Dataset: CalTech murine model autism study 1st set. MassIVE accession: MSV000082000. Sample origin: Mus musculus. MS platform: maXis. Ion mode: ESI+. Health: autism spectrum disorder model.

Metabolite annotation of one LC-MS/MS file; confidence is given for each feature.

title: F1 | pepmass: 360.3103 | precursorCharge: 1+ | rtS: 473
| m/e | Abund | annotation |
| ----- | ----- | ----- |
| 279.2312 | 1000 | C18H31O2+ |
| 261.2177 | 500 |  |
| 81.0691 | 382 | C6H9+ |
| 325.2736 | 381 | C20H37O3+ |
| 280.2343 | 229 |  |
| 121.1002 | 228 | C9H13+ |
| 95.0847 | 222 | C7H11+ |
| 243.2102 | 207 | C18H27+ |
| 161.1283 | 200 |  |
| 297.2387 | 196 |  |
| 137.1299 | 178 |  |
| 343.2815 | 164 |  |
| 155.1036 | 156 |  |
| 201.1476 | 146 | C11H21O3+ |
| 109.0992 | 143 |  |
| 323.2547 | 141 |  |
| 135.1161 | 131 | C10H15+ |
| 139.1117 | 121 | C9H15O+ |
| 165.1244 | 120 |  |
| 107.0847 | 115 | C8H11+ |
| 185.1541 | 110 | C11H21O2+ |
| 159.1148 | 108 |  |
| 179.1419 | 108 | C12H19O+ |
| 131.0839 | 103 |  |
| 307.2625 | 99 | C20H35O2+ |
| 149.1305 | 98 |  |
| 298.2422 | 92 |  |
| 124.1205 | 87 |  |
C20H42NO4+; most likely C20H38O4 as [M+NH4]+. No structure assigned. Likely class: Fatty Acyls.

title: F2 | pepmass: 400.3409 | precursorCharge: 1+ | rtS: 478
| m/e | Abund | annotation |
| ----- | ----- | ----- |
| 400.3419 | 1000 | C23H46NO4+ precursor |
| 85.0279 | 200 | C4H5O2+ |
| 341.2650 | 64 |  |
| 144.1021 | 53 | C7H14NO2+ |
| 239.2333 | 26 |  |
| 240.2468 | 23 |  |
| 109.1043 | 23 |  |
| 342.2682 | 23 |  |
| 375.2233 | 20 |  |
| 183.1393 | 18 |  |
| 125.1239 | 18 |  |
| 273.1932 | 18 |  |
| 398.2852 | 17 |  |
| 189.1718 | 16 |  |
| 325.9999 | 16 |  |
| 137.0612 | 16 |  |
| 325.2828 | 16 |  |
| 352.0338 | 16 |  |
| 354.3068 | 15 |  |
| 396.6586 | 15 |  |
| 398.4388 | 15 |  |
| 207.1336 | 14 |  |
| 268.2873 | 14 |  |
| 265.2728 | 14 |  |
| 132.9572 | 13 |  |
| 166.0607 | 13 |  |
| 267.1223 | 13 |  |
| 360.9048 | 13 |  |
Level 3: CAR 16:0 | C23H45NO4 | [M+H]+. The spectrum gives chain length, not branching or attachment site.

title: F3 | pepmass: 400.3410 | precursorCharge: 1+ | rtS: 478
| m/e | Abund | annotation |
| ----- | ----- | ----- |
| 400.3407 | 1000 | C23H46NO4+ precursor |
| 85.0284 | 380 | C4H5O2+ |
| 341.2675 | 102 | C20H37O4+ |
| 398.3297 | 48 |  |
| 144.1024 | 48 | C7H14NO2+ |
| 239.2316 | 34 |  |
| 215.1781 | 32 | C16H23+ |
| 385.3079 | 30 |  |
| 275.0046 | 25 |  |
| 221.2253 | 24 | C16H29+ |
| 173.0925 | 24 |  |
| 271.2215 | 24 |  |
| 303.2397 | 24 |  |
| 137.1339 | 21 |  |
| 147.1196 | 21 |  |
| 99.1187 | 21 |  |
| 199.1495 | 20 |  |
| 207.1027 | 20 |  |
| 343.2249 | 20 |  |
| 362.3054 | 20 |  |
| 205.1594 | 19 |  |
| 227.1898 | 19 |  |
| 190.1613 | 18 |  |
| 81.0675 | 17 |  |
| 107.0826 | 17 |  |
| 149.1370 | 17 |  |
| 86.0310 | 17 |  |
| 147.0380 | 17 |  |
Lipid: CAR 16:0 (C23H45NO4, [M+H]+).

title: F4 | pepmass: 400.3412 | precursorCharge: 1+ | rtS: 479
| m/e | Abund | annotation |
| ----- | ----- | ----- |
| 400.3410 | 1000 | C23H46NO4+ precursor |
| 85.0273 | 214 | C4H5O2+ |
| 144.1030 | 49 |  |
| 342.2726 | 39 |  |
| 341.2661 | 30 | C20H37O4+ |
| 385.3042 | 30 |  |
| 149.1310 | 27 |  |
| 229.1959 | 27 |  |
| 109.1006 | 24 | C8H13+ |
| 243.1860 | 23 |  |
| 144.9361 | 20 |  |
| 398.2049 | 20 |  |
| 107.0877 | 19 |  |
| 108.0888 | 19 |  |
| 213.1635 | 19 | C16H21+ |
| 257.1942 | 19 |  |
| 394.3205 | 18 |  |
| 168.1444 | 18 |  |
| 257.2234 | 18 |  |
| 283.2627 | 18 | C18H35O2+ |
| 138.0526 | 17 |  |
| 221.1438 | 16 |  |
| 299.1754 | 16 |  |
| 341.2399 | 16 |  |
| 182.1037 | 16 |  |
| 263.2004 | 15 |  |
| 271.0947 | 15 |  |
| 317.2470 | 15 |  |
[M+H]+ of CAR 16:0, C23H45NO4 (rule-based lipid annotation). The spectrum gives chain length, not branching or attachment site.

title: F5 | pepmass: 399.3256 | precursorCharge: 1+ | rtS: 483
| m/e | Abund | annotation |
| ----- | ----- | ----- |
| 399.3254 | 1000 | C27H43O2+ precursor |
| 161.1325 | 104 | C12H17+ |
| 359.2952 | 94 | C24H39O2+ |
| 175.1483 | 59 | C13H19+ |
| 147.1154 | 55 |  |
| 135.1161 | 53 | C10H15+ |
| 81.0700 | 52 | C6H9+ |
| 215.1793 | 49 | C16H23+ |
| 257.2264 | 41 | C19H29+ |
| 203.1794 | 40 | C15H23+ |
| 229.1974 | 39 |  |
| 189.1640 | 36 | C14H21+ |
| 109.1014 | 35 | C8H13+ |
| 123.1165 | 34 | C9H15+ |
| 119.0851 | 34 | C9H11+ |
| 121.1033 | 32 |  |
| 237.1885 | 31 |  |
| 149.1332 | 31 |  |
| 133.1013 | 29 | C10H13+ |
| 163.1463 | 26 |  |
| 217.1944 | 26 | C16H25+ |
| 323.2703 | 26 |  |
| 243.2106 | 25 | C18H27+ |
| 249.1851 | 24 | C16H25O2+ |
| 289.2191 | 23 |  |
| 145.1015 | 22 | C11H13+ |
| 341.2839 | 22 | C24H37O+ |
| 263.2001 | 21 | C17H27O2+ |
Ion formula C27H43O2+; adduct and structure open. Likely class: Steroids and steroid derivatives.

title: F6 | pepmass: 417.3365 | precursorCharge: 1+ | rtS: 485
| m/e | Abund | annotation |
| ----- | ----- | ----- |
| 399.3245 | 1000 | C27H43O2+ |
| 161.1321 | 209 | C12H17+ |
| 400.3260 | 168 |  |
| 215.1767 | 115 |  |
| 237.1808 | 97 |  |
| 175.1479 | 93 | C13H19+ |
| 317.2480 | 90 | C21H33O2+ |
| 243.2101 | 79 | C18H27+ |
| 147.1154 | 71 |  |
| 189.1635 | 71 | C14H21+ |
| 135.1178 | 67 |  |
| 415.3120 | 67 |  |
| 381.3156 | 62 | C27H41O+ |
| 193.1567 | 57 |  |
| 359.2950 | 54 | C24H39O2+ |
| 249.1857 | 49 | C16H25O2+ |
| 223.1686 | 49 | C14H23O2+ |
| 383.2916 | 47 | C26H39O2+ |
| 291.2280 | 46 |  |
| 121.1007 | 44 | C9H13+ |
| 187.1458 | 44 |  |
| 257.2333 | 43 |  |
| 133.1013 | 42 | C10H13+ |
| 181.1241 | 41 |  |
| 131.0875 | 39 |  |
| 417.3399 | 39 | C27H45O3+ precursor |
| 263.1997 | 38 |  |
| 209.1566 | 37 |  |
Ion formula C27H45O3+; adduct and structure open. Likely class: Steroids and steroid derivatives.
Structure candidates, most likely first: 3beta,7beta-Dihydroxy-5beta-cholestan-26-oic acid, CC(CCCC(C)C1CCC2C3C(O)CC4CC(O)CCC4(C)C3CCC12C)C(=O)O as [M+H-H2O]+ 0.14 | 3beta,12alpha-Dihydroxy-5beta-cholestan-26-oic acid, CC(CCCC(C)C1CCC2C3CCC4CC(O)CCC4(C)C3CC(O)C12C)C(=O)O as [M+H-H2O]+ 0.05 | 3-hydroxy-5-cholestenoic acid, CC(CCCC(C)C1CCC2C3CC=C4CC(O)CCC4(C)C3CCC12C)C(=O)O as [M+H]+ 0.04 | other 0.77

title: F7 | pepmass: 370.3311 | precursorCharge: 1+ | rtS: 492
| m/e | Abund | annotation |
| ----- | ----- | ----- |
| 370.3299 | 1000 | C22H44NO3+ precursor |
| 88.0752 | 703 | C4H10NO+ |
| 89.0777 | 112 |  |
| 312.3199 | 99 |  |
| 163.1517 | 91 |  |
| 106.0848 | 89 |  |
| 149.1334 | 73 |  |
| 282.3070 | 73 |  |
| 352.3158 | 73 |  |
| 137.0621 | 61 |  |
| 109.1038 | 57 |  |
| 352.1678 | 57 |  |
| 346.9500 | 52 |  |
| 294.2461 | 49 |  |
| 147.1170 | 44 | C11H15+ |
| 213.1191 | 44 |  |
| 305.2207 | 42 |  |
| 342.3474 | 42 |  |
| 328.3167 | 38 |  |
| 368.2645 | 36 |  |
| 183.1328 | 35 |  |
| 234.2251 | 35 |  |
| 279.2276 | 35 |  |
| 298.3091 | 35 | C19H40NO+ |
| 335.2577 | 32 |  |
| 167.1404 | 30 |  |
| 306.2158 | 29 |  |
| 207.1216 | 28 |  |
Ion formula C22H44NO3+; adduct and structure open.

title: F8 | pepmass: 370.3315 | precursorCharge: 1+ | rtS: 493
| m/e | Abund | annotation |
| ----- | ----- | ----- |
| 370.3316 | 1000 | C22H44NO3+ precursor |
| 88.0755 | 369 | C4H10NO+ |
| 106.0863 | 181 | C4H12NO2+ |
| 312.3247 | 141 | C20H42NO+ |
| 368.3205 | 68 |  |
| 135.1169 | 63 | C10H15+ |
| 355.0619 | 59 |  |
| 171.1099 | 58 |  |
| 275.1738 | 54 |  |
| 359.1645 | 53 |  |
| 98.1006 | 49 |  |
| 328.3400 | 49 |  |
| 101.0962 | 47 | C6H13O+ |
| 83.0841 | 46 |  |
| 85.1001 | 44 | C6H13+ |
| 140.1073 | 44 | C8H14NO+ |
| 261.0430 | 44 |  |
| 199.1467 | 42 | C15H19+ |
| 202.9871 | 42 |  |
| 333.2179 | 42 |  |
| 226.2528 | 41 | C15H32N+ |
| 336.1665 | 41 |  |
| 368.2704 | 41 |  |
| 234.1469 | 39 |  |
| 351.3078 | 37 |  |
| 255.0264 | 36 |  |
| 352.3200 | 36 | C22H42NO2+ |
| 234.0313 | 32 |  |
Ion formula C22H44NO3+; adduct and structure open.

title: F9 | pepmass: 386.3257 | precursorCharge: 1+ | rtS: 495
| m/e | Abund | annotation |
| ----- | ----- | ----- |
| 386.3258 | 1000 | C22H44NO4+ precursor |
| 117.0538 | 432 | C5H9O3+ |
| 266.2842 | 378 | C18H36N+ |
| 146.0795 | 99 |  |
| 267.2869 | 77 |  |
| 326.3040 | 71 | C20H40NO2+ |
| 109.1027 | 45 |  |
| 83.0866 | 37 |  |
| 284.2932 | 37 | C18H38NO+ |
| 384.3244 | 35 |  |
| 81.0706 | 31 | C6H9+ |
| 102.0533 | 31 |  |
| 97.1031 | 28 |  |
| 252.2695 | 26 |  |
| 95.0875 | 22 |  |
| 118.0864 | 22 | C5H12NO2+ |
| 137.1285 | 21 |  |
| 82.0743 | 21 |  |
| 149.0374 | 21 |  |
| 269.0857 | 21 |  |
| 313.1665 | 21 |  |
| 123.1196 | 19 |  |
| 266.1284 | 19 |  |
| 329.0478 | 19 |  |
| 84.0493 | 18 |  |
| 250.1503 | 17 |  |
| 369.3181 | 17 |  |
| 375.0173 | 17 |  |
Ion formula C22H44NO4+; adduct and structure open.

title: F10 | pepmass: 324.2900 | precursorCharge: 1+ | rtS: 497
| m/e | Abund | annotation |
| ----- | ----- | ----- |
| 264.2684 | 1000 | C18H34N+ |
| 277.2200 | 275 |  |
| 191.1778 | 257 |  |
| 324.2895 | 218 | C20H38NO2+ precursor |
| 307.2833 | 202 |  |
| 306.2742 | 171 |  |
| 265.2725 | 161 |  |
| 252.2663 | 127 |  |
| 264.2309 | 122 | C17H30NO+ |
| 99.0796 | 114 | C6H11O+ |
| 105.0693 | 109 | C8H9+ |
| 282.2830 | 109 |  |
| 232.0287 | 96 |  |
| 247.2531 | 96 |  |
| 93.0648 | 80 |  |
| 109.0999 | 78 |  |
| 111.1172 | 78 | C8H15+ |
| 152.0789 | 78 |  |
| 102.0540 | 73 | C4H8NO2+ |
| 281.2568 | 73 |  |
| 233.1529 | 70 |  |
| 269.1446 | 67 |  |
| 123.0765 | 65 |  |
| 211.1663 | 65 |  |
| 283.2740 | 65 |  |
| 79.0536 | 62 | C6H7+ |
| 171.0691 | 60 |  |
| 180.0289 | 60 |  |
Ion formula C20H38NO2+; adduct and structure open.

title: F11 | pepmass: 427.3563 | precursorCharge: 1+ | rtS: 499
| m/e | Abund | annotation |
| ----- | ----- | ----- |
| 427.3552 | 1000 | C29H47O2+ precursor |
| 409.3454 | 507 | C29H45O+ |
| 133.1007 | 262 | C10H13+ |
| 410.3524 | 243 | C29H46O+• |
| 175.1458 | 194 |  |
| 177.1611 | 192 |  |
| 119.0850 | 186 | C9H11+ |
| 189.1670 | 173 |  |
| 203.1781 | 167 | C15H23+ |
| 147.1162 | 145 | C11H15+ |
| 149.0964 | 137 | C10H13O+ |
| 324.3247 | 135 |  |
| 121.1018 | 108 | C9H13+ |
| 163.1519 | 107 |  |
| 95.0849 | 103 | C7H11+ |
| 107.0824 | 100 |  |
| 391.3404 | 92 |  |
| 215.1723 | 87 |  |
| 233.1900 | 87 | C16H25O+ |
| 97.1015 | 86 | C7H13+ |
| 313.2505 | 84 | C22H33O+ |
| 417.2657 | 83 |  |
| 83.0847 | 78 | C6H11+ |
| 111.0817 | 78 |  |
| 85.0269 | 76 |  |
| 357.2762 | 76 | C24H37O2+ |
| 135.1192 | 73 |  |
| 137.1013 | 73 |  |
Ion formula C29H47O2+; adduct and structure open. Likely class: Prenol lipids.

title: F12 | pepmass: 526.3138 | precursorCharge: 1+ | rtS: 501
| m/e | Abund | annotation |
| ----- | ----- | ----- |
| 341.3044 | 1000 | C21H41O3+ |
| 524.3732 | 526 |  |
| 184.0717 | 415 | C9H12O4+• |
| 526.3096 | 339 | C24H49NO9P+ precursor |
| 342.3071 | 191 |  |
| 104.1067 | 135 | C5H14NO+ |
| 88.0380 | 124 |  |
| 421.2715 | 112 | C21H42O6P+ |
| 508.3037 | 110 | C24H47NO8P+ |
| 106.0483 | 109 |  |
| 354.2987 | 104 | C21H40NO3+ |
| 173.0193 | 103 |  |
| 124.9994 | 66 | C2H6O4P+ |
| 155.0103 | 60 | C3H8O5P+ |
| 260.0508 | 36 |  |
| 98.9836 | 34 |  |
| 422.2733 | 33 |  |
| 509.2991 | 30 |  |
| 506.3619 | 24 |  |
| 523.3195 | 23 |  |
| 185.0743 | 23 |  |
| 467.3515 | 21 |  |
| 355.2919 | 21 |  |
| 343.3106 | 20 |  |
Lipid LPS 18:0 (C24H48NO9P, [M+H]+); chains and positions are not fixed.

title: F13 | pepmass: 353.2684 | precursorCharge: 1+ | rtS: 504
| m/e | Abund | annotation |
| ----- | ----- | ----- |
| 261.2201 | 1000 | C18H29O+ |
| 353.2650 | 523 | C21H37O4+ precursor |
| 243.2095 | 198 | C18H27+ |
| 335.2531 | 189 |  |
| 135.1165 | 173 | C10H15+ |
| 109.1012 | 171 | C8H13+ |
| 149.1314 | 152 | C11H17+ |
| 133.1009 | 151 | C10H13+ |
| 262.2260 | 139 |  |
| 159.1154 | 129 |  |
| 163.1478 | 129 | C12H19+ |
| 95.0864 | 112 |  |
| 93.0684 | 103 |  |
| 173.1336 | 101 |  |
| 161.1334 | 96 |  |
| 81.0679 | 95 |  |
| 187.1474 | 91 | C14H19+ |
| 83.0849 | 82 |  |
| 122.1089 | 76 |  |
| 233.2251 | 75 | C17H29+ |
| 121.1012 | 74 | C9H13+ |
| 147.1172 | 68 | C11H15+ |
| 177.1601 | 63 |  |
| 139.1074 | 61 |  |
| 191.1413 | 58 |  |
| 336.2643 | 55 |  |
| 245.2188 | 51 |  |
| 123.1154 | 49 |  |
[M+H]+ of C21H36O4. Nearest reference: MG 18:3; the fit is partial. Double-bond position and branching are not determined. (monoacylglycerol)

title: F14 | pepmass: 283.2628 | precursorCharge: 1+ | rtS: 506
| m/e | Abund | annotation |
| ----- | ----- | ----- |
| 247.2404 | 1000 | C18H31+ |
| 265.2511 | 748 | C18H33O+ |
| 83.0854 | 685 | C6H11+ |
| 281.2460 | 656 |  |
| 283.2626 | 653 | C18H35O2+ precursor |
| 149.1326 | 564 | C11H17+ |
| 153.1257 | 432 |  |
| 181.1601 | 344 |  |
| 135.1159 | 312 | C10H15+ |
| 111.1181 | 293 |  |
| 95.0821 | 284 |  |
| 109.1012 | 284 | C8H13+ |
| 121.1005 | 284 | C9H13+ |
| 163.1472 | 271 |  |
| 248.2446 | 265 |  |
| 97.0995 | 262 |  |
| 191.1792 | 262 |  |
| 143.1048 | 240 |  |
| 185.1525 | 237 | C11H21O2+ |
| 123.1188 | 233 |  |
| 85.1009 | 218 | C6H13+ |
| 101.0599 | 202 | C5H9O2+ |
| 129.1276 | 199 | C8H17O+ |
| 177.1651 | 199 |  |
| 115.0743 | 180 | C6H11O2+ |
| 139.1111 | 180 | C9H15O+ |
| 167.1431 | 177 | C11H19O+ |
| 195.1763 | 167 |  |
Ion formula C18H35O2+; adduct and structure open.

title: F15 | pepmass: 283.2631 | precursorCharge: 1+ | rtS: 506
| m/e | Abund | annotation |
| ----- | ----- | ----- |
| 265.2512 | 1000 | C18H33O+ |
| 283.2615 | 632 | C18H35O2+ precursor |
| 247.2427 | 499 | C18H31+ |
| 121.1004 | 330 | C9H13+ |
| 167.1431 | 307 | C11H19O+ |
| 153.1256 | 294 |  |
| 97.1010 | 242 | C7H13+ |
| 125.0941 | 240 |  |
| 95.0862 | 236 | C7H11+ |
| 266.2544 | 226 |  |
| 111.0798 | 194 | C7H11O+ |
| 171.1368 | 177 | C10H19O2+ |
| 139.1113 | 171 | C9H15O+ |
| 81.0699 | 166 | C6H9+ |
| 181.1602 | 160 |  |
| 135.1147 | 157 |  |
| 157.1210 | 150 | C9H17O2+ |
| 85.1010 | 147 | C6H13+ |
| 209.1869 | 146 |  |
| 248.2507 | 146 |  |
| 83.0844 | 127 | C6H11+ |
| 227.1982 | 127 |  |
| 199.1676 | 125 |  |
| 113.1331 | 122 | C8H17+ |
| 213.1831 | 113 |  |
| 163.1512 | 110 |  |
| 177.1628 | 109 |  |
| 178.1650 | 105 |  |
Ion formula C18H35O2+; adduct and structure open.

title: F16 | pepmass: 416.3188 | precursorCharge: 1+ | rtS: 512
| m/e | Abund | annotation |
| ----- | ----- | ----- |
| 416.3195 | 1000 | C23H46NO3S+ precursor |
| 88.0754 | 645 | C4H10NO+ |
| 106.0863 | 81 | C4H12NO2+ |
| 283.2465 | 58 |  |
| 398.3094 | 57 | C23H44NO2S+ |
| 151.0745 | 49 | C9H11O2+ |
| 399.2907 | 45 | C23H43O3S+ |
| 89.0772 | 44 |  |
| 414.3335 | 27 |  |
| 224.1981 | 21 |  |
| 95.0860 | 20 |  |
| 191.1095 | 19 |  |
| 201.1811 | 15 |  |
| 355.2648 | 15 |  |
| 265.2525 | 15 |  |
| 354.7984 | 14 |  |
| 341.2489 | 14 |  |
| 345.7240 | 14 |  |
| 280.2616 | 13 |  |
| 369.2609 | 13 |  |
Tentative composition C23H46NO3S+.

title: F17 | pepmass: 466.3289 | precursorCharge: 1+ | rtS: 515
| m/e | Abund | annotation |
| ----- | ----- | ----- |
| 466.3284 | 1000 | C23H49NO6P+ precursor |
| 294.3161 | 391 | C20H40N+ |
| 312.3261 | 78 | C20H42NO+ |
| 295.3189 | 65 |  |
| 425.3058 | 64 |  |
| 448.3201 | 46 | C23H47NO5P+ |
| 155.0080 | 44 |  |
| 450.3284 | 43 |  |
| 392.2909 | 35 | C20H43NO4P+ |
| 423.2866 | 28 | C21H44O6P+ |
| 142.0258 | 27 | C2H9NO4P+ |
| 296.3233 | 24 |  |
| 313.3319 | 22 |  |
| 198.0511 | 19 | C5H13NO5P+ |
| 183.0409 | 14 |  |
| 449.3205 | 12 |  |
| 393.3052 | 12 |  |
| 283.1783 | 9 |  |
| 337.2664 | 8 |  |
Ion formula C23H49NO6P+; adduct and structure open. Likely class: Glycerophospholipids.

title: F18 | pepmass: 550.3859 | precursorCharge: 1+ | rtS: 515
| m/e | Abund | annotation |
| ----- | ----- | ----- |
| 550.3853 | 1000 | C28H57NO7P+ precursor |
| 184.0729 | 886 | C5H15NO4P+ |
| 104.1064 | 241 | C5H14NO+ |
| 185.0789 | 71 |  |
| 532.3766 | 51 | C28H55NO6P+ |
| 367.3232 | 50 |  |
| 124.9992 | 36 | C2H6O4P+ |
| 86.0949 | 34 |  |
| 166.0618 | 24 |  |
| 167.0637 | 18 |  |
| 434.2898 | 18 |  |
Lipid: LPC 20:1 (C28H56NO7P, [M+H]+). Double-bond position and branching are not determined.

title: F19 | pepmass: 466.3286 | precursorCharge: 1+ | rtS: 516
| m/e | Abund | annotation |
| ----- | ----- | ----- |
| 466.3292 | 1000 | C23H49NO6P+ precursor |
| 294.3148 | 317 | C20H40N+ |
| 312.3249 | 87 | C20H42NO+ |
| 295.3172 | 75 |  |
| 448.3199 | 41 | C23H47NO5P+ |
| 155.0091 | 34 | C3H8O5P+ |
| 313.3270 | 25 |  |
| 392.2926 | 23 | C20H43NO4P+ |
| 198.0515 | 19 | C5H13NO5P+ |
| 423.2842 | 18 | C21H44O6P+ |
| 425.2997 | 9 |  |
| 393.2886 | 8 |  |
| 450.3306 | 8 |  |
| 149.0969 | 7 |  |
| 142.0256 | 6 |  |
Ion formula C23H49NO6P+; adduct and structure open. Likely class: Glycerophospholipids.

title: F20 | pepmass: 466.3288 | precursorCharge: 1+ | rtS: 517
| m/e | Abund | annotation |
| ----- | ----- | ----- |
| 466.3286 | 1000 | C23H49NO6P+ precursor |
| 294.3153 | 330 | C20H40N+ |
| 312.3264 | 103 | C20H42NO+ |
| 295.3181 | 60 |  |
| 448.3178 | 58 | C23H47NO5P+ |
| 155.0104 | 40 | C3H8O5P+ |
| 423.2862 | 32 | C21H44O6P+ |
| 392.2885 | 29 |  |
| 198.0511 | 21 | C5H13NO5P+ |
| 313.3313 | 17 |  |
| 142.0272 | 15 |  |
| 427.3649 | 8 |  |
Ion formula C23H49NO6P+; adduct and structure open. Likely class: Glycerophospholipids.

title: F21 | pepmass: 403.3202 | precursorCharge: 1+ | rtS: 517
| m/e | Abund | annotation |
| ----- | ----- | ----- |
| 385.3094 | 1000 | C26H41O2+ |
| 386.3131 | 250 |  |
| 339.2675 | 180 | C24H35O+ |
| 321.2602 | 85 |  |
| 133.1011 | 75 | C10H13+ |
| 147.1153 | 73 |  |
| 149.1321 | 71 | C11H17+ |
| 215.1778 | 70 | C16H23+ |
| 229.1934 | 70 | C17H25+ |
| 403.3219 | 69 | C26H43O3+ precursor |
| 275.2011 | 61 | C18H27O2+ |
| 189.1665 | 51 |  |
| 161.1296 | 49 |  |
| 243.2091 | 49 | C18H27+ |
| 203.1763 | 49 |  |
| 291.2338 | 49 |  |
| 289.2159 | 48 | C19H29O2+ |
| 249.1839 | 45 | C16H25O2+ |
| 201.1610 | 44 |  |
| 177.1626 | 43 | C13H21+ |
| 109.0999 | 41 |  |
| 223.1673 | 40 |  |
| 187.1504 | 39 |  |
| 163.1155 | 38 |  |
| 203.1458 | 37 |  |
| 340.2709 | 37 |  |
| 387.3157 | 37 |  |
| 135.1160 | 35 |  |
Ion formula C26H43O3+; adduct and structure open. Likely class: Steroids and steroid derivatives.

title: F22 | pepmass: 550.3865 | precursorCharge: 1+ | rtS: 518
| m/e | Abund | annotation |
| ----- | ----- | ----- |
| 550.3828 | 1000 | C28H57NO7P+ precursor |
| 184.0729 | 726 | C5H15NO4P+ |
| 104.1058 | 182 | C5H14NO+ |
| 367.3234 | 149 | C26H41N+• |
| 532.3718 | 121 |  |
| 534.3152 | 92 |  |
| 199.0349 | 70 |  |
| 258.1083 | 70 | C8H21NO6P+ |
| 88.0391 | 68 | C3H6NO2+ |
| 86.0956 | 58 | C5H12N+ |
| 536.9907 | 58 |  |
| 394.2688 | 49 | C19H41NO5P+ |
| 527.9797 | 48 |  |
| 548.3749 | 48 |  |
| 396.2085 | 47 |  |
| 509.7417 | 47 |  |
| 527.9363 | 47 |  |
| 506.1721 | 44 |  |
| 359.1487 | 42 |  |
| 395.3356 | 42 |  |
| 509.0194 | 42 |  |
| 393.3319 | 41 |  |
| 526.9936 | 41 |  |
| 438.2306 | 40 |  |
| 81.0673 | 38 |  |
| 82.0754 | 38 |  |
| 170.0877 | 37 |  |
| 267.9984 | 37 |  |
Fragments are those of a lysophosphatidylcholine. Mass fits LPC 20:1, C28H56NO7P, as [M+H]+. The chain is known only by its carbons and double bonds.
